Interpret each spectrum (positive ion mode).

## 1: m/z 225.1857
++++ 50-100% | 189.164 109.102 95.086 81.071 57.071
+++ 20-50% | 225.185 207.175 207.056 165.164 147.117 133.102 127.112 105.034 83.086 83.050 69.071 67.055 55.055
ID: Composition C14H25O2+; not identified further. Retention time: 15.1 min.
Fragment ions: 225.185: C14H25O2+ (precursor); 207.175: C14H23O+ (loss of H2O); 189.164: C14H21+ (loss of 2 H2O); 165.164: C12H21+ (loss of C2H4O2); 147.117: C11H15+ (loss of C3H10O2); 127.112: C8H15O+ (loss of C6H10O); 109.102: C8H13+; 95.086: C7H11+; 83.086: C6H11+; 83.050: C5H7O+; 81.071: C6H9+; 69.071: C5H9+; 67.055: C5H7+; 57.071: C4H9+; 55.055: C4H7+

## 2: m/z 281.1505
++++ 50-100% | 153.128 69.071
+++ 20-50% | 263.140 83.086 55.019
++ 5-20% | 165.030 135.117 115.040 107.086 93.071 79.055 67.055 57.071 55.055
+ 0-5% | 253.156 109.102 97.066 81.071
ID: Composition C14H21N2O4+; not identified further. Retention time: 14.8 min.
Fragment ions: 263.140: C14H19N2O3+ (loss of H2O); 165.030: C7H5N2O3+; 153.128: C10H17O+; 135.117: C10H15+; 115.040: C5H7O3+; 109.102: C8H13+; 107.086: C8H11+; 97.066: C6H9O+; 93.071: C7H9+; 83.086: C6H11+; 79.055: C6H7+; 69.071: C5H9+; 67.055: C5H7+; 57.071: C4H9+; 55.055: C4H7+; 55.019: C3H3O+

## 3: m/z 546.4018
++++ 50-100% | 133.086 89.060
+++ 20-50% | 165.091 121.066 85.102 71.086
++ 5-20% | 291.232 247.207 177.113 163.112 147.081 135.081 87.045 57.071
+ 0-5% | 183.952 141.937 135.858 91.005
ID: C29H56NO8+; most likely C29H52O8 as [M+NH4]+. No structure assigned. Class: Phenol ethers. Retention time: 16.0 min.
Chance of each structure for C29H52O8 [M+NH4]+: CCCCCCCCCc1ccc(OCCOCCOCCOCCOCCOCCOCCO)cc1: 49%; CCCCCCC(C)(C)c1ccc(OCCOCCOCCOCCOCCOCCOCCO)cc1: 6%; CCC(C)CCC(CC)c1ccc(OCCOCCOCCOCCOCCOCCOCCO)cc1: 5%; CC(C)CCCCCCc1ccc(OCCOCCOCCOCCOCCOCCOCCO)cc1: 3%; something else: 37%
Fragment ions: 291.232: C19H31O2+; 247.207: C17H27O+; 165.091: C10H13O2+; 163.112: C11H15O+; 147.081: C10H11O+; 135.081: C9H11O+; 121.066: C8H9O+; 87.045: C4H7O2+; 85.102: C6H13+; 71.086: C5H11+; 57.071: C4H9+

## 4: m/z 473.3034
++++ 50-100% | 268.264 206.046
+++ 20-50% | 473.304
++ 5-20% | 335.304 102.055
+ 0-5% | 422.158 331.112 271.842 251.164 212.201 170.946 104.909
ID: No confident match or formula. Retention time: 15.4 min.

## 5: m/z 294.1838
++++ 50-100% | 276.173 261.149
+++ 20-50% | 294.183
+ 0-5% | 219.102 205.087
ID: Unassigned. Retention time: 14.6 min.

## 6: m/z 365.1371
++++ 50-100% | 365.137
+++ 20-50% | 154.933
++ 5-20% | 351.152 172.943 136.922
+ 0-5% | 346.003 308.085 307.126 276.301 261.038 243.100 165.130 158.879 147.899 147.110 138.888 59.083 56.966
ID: Unassigned. Retention time: 14.7 min.

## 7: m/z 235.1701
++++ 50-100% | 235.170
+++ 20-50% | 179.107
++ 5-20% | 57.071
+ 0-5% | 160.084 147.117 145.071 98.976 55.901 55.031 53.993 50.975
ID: C15H23O2+; most likely C15H22O2 as [M+H]+. No structure assigned. Retention time: 14.6 min.
Chance of each structure for C15H22O2 [M+H]+: 3,5-Ditert-butyl-4-hydroxybenzaldehyde, CC(C)(C)c1cc(C=O)cc(C(C)(C)C)c1O: 40%; 3,5-Di-tert-butylsalicylaldehyde, CC(C)(C)c1cc(C=O)c(O)c(C(C)(C)C)c1: 7%; something else: 53%
Fragment ions: 235.170: C15H23O2+ (precursor); 179.107: C11H15O2+ (loss of C4H8); 147.117: C11H15+ (loss of C4H8O2); 57.071: C4H9+

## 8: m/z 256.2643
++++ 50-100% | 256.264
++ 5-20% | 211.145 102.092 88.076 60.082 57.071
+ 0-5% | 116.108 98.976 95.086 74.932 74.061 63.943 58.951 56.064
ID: C16H34NO+; most likely C16H33NO as [M+H]+. No structure assigned. Class: Fatty Acyls. Retention time: 21.0 min.
Chance of each structure for C16H33NO [M+H]+: Palmitamide, CCCCCCCCCCCCCCCC(N)=O: 16%; N-ethyltetradecanamide, CCCCCCCCCCCCCC(=O)NCC: 4%; N-propyltridecanamide, CCCCCCCCCCCCC(=O)NCCC: 3%; N-propan-2-yltridecanamide, CCCCCCCCCCCCC(=O)NC(C)C: 3%; something else: 74%
Fragment ions: 256.264: C16H34NO+ (precursor); 116.108: C6H14NO+; 102.092: C5H12NO+; 95.086: C7H11+; 88.076: C4H10NO+; 74.061: C3H8NO+; 60.082: C3H10N+; 57.071: C4H9+

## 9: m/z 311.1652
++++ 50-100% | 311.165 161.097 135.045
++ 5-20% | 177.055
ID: C20H22O3, seen as [M+H]+. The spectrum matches Avobenzone, COc1ccc(C(=O)CC(=O)c2ccc(C(C)(C)C)cc2)cc1 (MSI level 2). Compound class: Linear 1,3-diarylpropanoids. Retention time: 16.6 min.
Fragment ions: 311.165: C20H23O3+ (precursor); 177.055: C10H9O3+; 161.097: C11H13O+; 135.045: C8H7O2+ methylenedioxybenzyl or methoxybenzoyl

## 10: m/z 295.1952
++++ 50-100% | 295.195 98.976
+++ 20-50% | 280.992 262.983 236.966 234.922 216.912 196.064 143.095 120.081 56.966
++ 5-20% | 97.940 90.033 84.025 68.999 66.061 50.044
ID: No confident match or formula. Retention time: 20.7 min.

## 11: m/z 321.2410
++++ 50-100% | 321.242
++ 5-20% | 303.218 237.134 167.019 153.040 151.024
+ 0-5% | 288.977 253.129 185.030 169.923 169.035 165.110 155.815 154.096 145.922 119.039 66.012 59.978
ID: Not annotated. Retention time: 16.0 min.

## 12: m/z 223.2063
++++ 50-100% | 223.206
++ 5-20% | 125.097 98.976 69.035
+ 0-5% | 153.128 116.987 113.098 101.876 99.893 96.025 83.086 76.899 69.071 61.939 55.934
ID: Composition C15H27O+; not identified further. Retention time: 15.7 min.
Chance of each structure for C15H26O [M+H]+: Valeranone, CC(C)C1CCC2(C)CCCC(=O)C2(C)C1: 17%; 2-(2,5-dimethylhex-4-en-2-yl)-5-methylcyclohexan-1-one, CC(C)=CCC(C)(C)C1CCC(C)CC1=O: 11%; 6,9-Pentadecadien-2-one, CCCCCC=CCC=CCCCC(C)=O: 10%; something else: 62%
Fragment ions: 223.206: C15H27O+ (precursor); 153.128: C10H17O+ (loss of C5H10); 125.097: C8H13O+ (loss of C7H14); 83.086: C6H11+; 69.071: C5H9+; 69.035: C4H5O+

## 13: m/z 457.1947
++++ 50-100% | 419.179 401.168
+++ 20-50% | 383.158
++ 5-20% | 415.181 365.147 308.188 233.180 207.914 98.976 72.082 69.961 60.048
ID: Not annotated. Retention time: 20.8 min.

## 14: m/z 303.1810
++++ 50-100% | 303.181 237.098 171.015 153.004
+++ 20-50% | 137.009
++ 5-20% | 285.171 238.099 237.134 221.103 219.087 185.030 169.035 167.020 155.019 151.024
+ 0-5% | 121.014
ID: Unassigned. Retention time: 15.7 min.

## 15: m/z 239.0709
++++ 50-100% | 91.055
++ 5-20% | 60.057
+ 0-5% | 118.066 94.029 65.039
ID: Composition C15H11O3+; not identified further. Retention time: 14.9 min.
Chance of each structure for C15H12O4 [M+H-H2O]+: Monobenzyl phthalate, O=C(O)c1ccccc1C(=O)OCc1ccccc1: 30%; something else: 70%
Fragment ions: 91.055: C7H7+

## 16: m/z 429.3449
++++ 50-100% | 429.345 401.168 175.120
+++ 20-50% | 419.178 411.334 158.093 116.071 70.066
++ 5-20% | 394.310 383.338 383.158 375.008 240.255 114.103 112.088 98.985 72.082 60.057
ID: C22H45N4O4+; most likely C22H44N4O4 as [M+H]+. No structure assigned. Class: Carboxylic acids and derivatives. Retention time: 14.9 min.
Fragment ions: 429.345: C22H45N4O4+ (precursor); 411.334: C22H43N4O3+ (loss of H2O); 175.120: C6H15N4O2+; 158.093: C6H12N3O2+; 116.071: C5H10NO2+; 114.103: C5H12N3+; 112.088: C5H10N3+; 72.082: C4H10N+; 70.066: C4H8N+

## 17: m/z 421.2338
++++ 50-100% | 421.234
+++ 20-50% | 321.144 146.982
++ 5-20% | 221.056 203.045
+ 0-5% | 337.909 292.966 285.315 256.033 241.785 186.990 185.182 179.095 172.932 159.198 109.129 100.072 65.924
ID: Tri(butoxyethyl)phosphate, CCCCOCCOP(=O)(OCCOCCCC)OCCOCCCC; C18H39O7P, [M+Na]+. No standard was run. Class: Organic phosphoric acids and derivatives. This ion alone may not settle the call. Retention time: 15.2 min.
Fragment ions: 421.234: C18H39NaO7P+ (precursor); 321.144: C12H27NaO6P+; 221.056: C6H15NaO5P+; 203.045: C6H13NaO4P+; 146.982: C2H5NaO4P+

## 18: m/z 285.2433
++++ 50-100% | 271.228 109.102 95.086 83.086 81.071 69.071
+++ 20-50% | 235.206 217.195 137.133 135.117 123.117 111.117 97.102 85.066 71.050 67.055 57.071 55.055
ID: C17H33O3+; most likely C17H32O3 as [M+H]+. No structure assigned. Retention time: 15.1 min.
Chance of each structure for C17H32O3 [M+H]+: methyl 12-oxohexadecanoate, CCCCC(=O)CCCCCCCCCCC(=O)OC: 10%; methyl 11-oxohexadecanoate, CCCCCC(=O)CCCCCCCCCC(=O)OC: 3%; something else: 87%
Fragment ions: 271.228: C16H31O3+ (loss of CH2); 235.206: C16H27O+ (loss of CH6O2); 217.195: C16H25+ (loss of CH8O3); 137.133: C10H17+; 135.117: C10H15+; 123.117: C9H15+; 111.117: C8H15+; 109.102: C8H13+; 97.102: C7H13+; 95.086: C7H11+; 85.066: C5H9O+; 83.086: C6H11+; 81.071: C6H9+; 71.050: C4H7O+; 69.071: C5H9+; 67.055: C5H7+; 57.071: C4H9+; 55.055: C4H7+

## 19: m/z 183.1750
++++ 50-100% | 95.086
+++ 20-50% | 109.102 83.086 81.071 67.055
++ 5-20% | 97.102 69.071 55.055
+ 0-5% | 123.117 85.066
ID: Composition C12H23O+; not identified further. Retention time: 15.0 min.
Chance of each structure for C12H22O [M+H]+: dodec-6-en-2-one, CCCCCC=CCCCC(C)=O: 5%; something else: 95%
Fragment ions: 123.117: C9H15+ (loss of C3H8O); 109.102: C8H13+ (loss of C4H10O); 97.102: C7H13+ (loss of C5H10O); 95.086: C7H11+ (loss of C5H12O); 85.066: C5H9O+ (loss of C7H14); 83.086: C6H11+; 81.071: C6H9+; 69.071: C5H9+; 67.055: C5H7+; 55.055: C4H7+

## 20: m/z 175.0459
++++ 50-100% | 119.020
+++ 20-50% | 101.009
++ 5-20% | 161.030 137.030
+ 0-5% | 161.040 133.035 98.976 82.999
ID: Unassigned. Retention time: 20.6 min.

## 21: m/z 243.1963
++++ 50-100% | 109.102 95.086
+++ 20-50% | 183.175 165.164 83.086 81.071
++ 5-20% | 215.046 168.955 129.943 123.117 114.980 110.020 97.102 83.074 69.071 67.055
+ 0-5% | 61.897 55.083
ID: Composition C14H27O3+; not identified further. Retention time: 15.0 min.
Chance of each structure for C14H26O3 [M+H]+: [(Z)-12-hydroxydodec-9-enyl] acetate, CC(=O)OCCCCCCCCC=CCCO: 15%; something else: 85%
Fragment ions: 183.175: C12H23O+ (loss of C2H4O2); 165.164: C12H21+ (loss of C2H6O3); 123.117: C9H15+; 109.102: C8H13+; 97.102: C7H13+; 95.086: C7H11+; 83.086: C6H11+; 81.071: C6H9+; 69.071: C5H9+; 67.055: C5H7+

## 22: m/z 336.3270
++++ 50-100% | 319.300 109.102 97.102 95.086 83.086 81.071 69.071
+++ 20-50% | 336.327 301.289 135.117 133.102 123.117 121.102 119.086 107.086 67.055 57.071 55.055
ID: Composition C22H42NO+; not identified further. Retention time: 16.4 min.
Fragment ions: 336.327: C22H42NO+ (precursor); 319.300: C22H39O+ (loss of NH3); 135.117: C10H15+; 133.102: C10H13+; 123.117: C9H15+; 121.102: C9H13+; 119.086: C9H11+; 109.102: C8H13+; 107.086: C8H11+; 97.102: C7H13+; 95.086: C7H11+; 83.086: C6H11+; 81.071: C6H9+; 69.071: C5H9+; 67.055: C5H7+; 57.071: C4H9+; 55.055: C4H7+

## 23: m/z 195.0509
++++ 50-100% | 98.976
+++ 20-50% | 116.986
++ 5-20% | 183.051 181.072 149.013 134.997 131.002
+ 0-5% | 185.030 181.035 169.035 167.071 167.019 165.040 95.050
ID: No annotation. Retention time: 15.7 min.

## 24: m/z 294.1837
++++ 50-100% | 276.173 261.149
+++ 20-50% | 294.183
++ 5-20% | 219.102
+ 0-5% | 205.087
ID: Unknown. Retention time: 15.1 min.

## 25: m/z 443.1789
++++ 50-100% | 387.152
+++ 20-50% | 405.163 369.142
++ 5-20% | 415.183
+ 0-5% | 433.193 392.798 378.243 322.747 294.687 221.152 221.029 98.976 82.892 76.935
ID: Unassigned. Retention time: 20.6 min.

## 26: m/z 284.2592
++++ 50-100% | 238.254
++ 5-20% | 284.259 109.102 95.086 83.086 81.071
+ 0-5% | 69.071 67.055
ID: C17H34NO2+; most likely C17H33NO2 as [M+H]+. No structure assigned. Retention time: 15.5 min.
Chance of each structure for C17H33NO2 [M+H]+: CCCCCCCCCCCC1CCCC(C(=O)O)N1 (in silico): 9%; CCCCCCC=CCCCCCCCC(N)C(=O)O (in silico): 8%; 5-dodecylpyrrolidine-2-carboxylic acid, CCCCCCCCCCCCC1CCC(C(=O)O)N1: 8%; something else: 75%
Fragment ions: 284.259: C17H34NO2+ (precursor); 238.254: C16H32N+ (loss of CH2O2); 109.102: C8H13+; 95.086: C7H11+; 83.086: C6H11+; 81.071: C6H9+; 67.055: C5H7+

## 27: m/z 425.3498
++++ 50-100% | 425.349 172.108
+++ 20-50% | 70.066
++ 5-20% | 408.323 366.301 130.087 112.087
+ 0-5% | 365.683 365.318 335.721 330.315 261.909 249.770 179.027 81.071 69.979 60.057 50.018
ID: C23H45N4O3+; most likely C23H44N4O3 as [M+H]+. No structure assigned. Class: Carboxylic acids and derivatives. Retention time: 15.2 min.
Fragment ions: 425.349: C23H45N4O3+ (precursor); 408.323: C23H42N3O3+ (loss of NH3); 366.301: C22H40NO3+ (loss of CH5N3); 365.318: C22H41N2O2+ (loss of CH4N2O); 172.108: C7H14N3O2+; 130.087: C6H12NO2+; 112.087: C5H10N3+; 81.071: C6H9+; 70.066: C4H8N+

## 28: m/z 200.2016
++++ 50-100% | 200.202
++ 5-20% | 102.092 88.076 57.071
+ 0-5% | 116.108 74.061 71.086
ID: C12H26NO+; most likely C12H25NO as [M+H]+. No structure assigned. Class: Fatty Acyls. Retention time: 15.0 min.
Chance of each structure for C12H25NO [M+H]+: Dodecanamide, CCCCCCCCCCCC(N)=O: 38%; N,N-Dimethyldecanamide, CCCCCCCCCC(=O)N(C)C: 6%; something else: 56%
Fragment ions: 200.202: C12H26NO+ (precursor); 116.108: C6H14NO+ (loss of C6H12); 102.092: C5H12NO+ (loss of C7H14); 88.076: C4H10NO+; 74.061: C3H8NO+; 71.086: C5H11+; 57.071: C4H9+

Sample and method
Sample origin: Pseudomonas fluorescens
Mass spectrometer: Q Exactive
Preparation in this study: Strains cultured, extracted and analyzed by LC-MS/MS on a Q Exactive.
Strain: FW300-N2E3
Data set: Tiny Earth JGI strains Batch 1
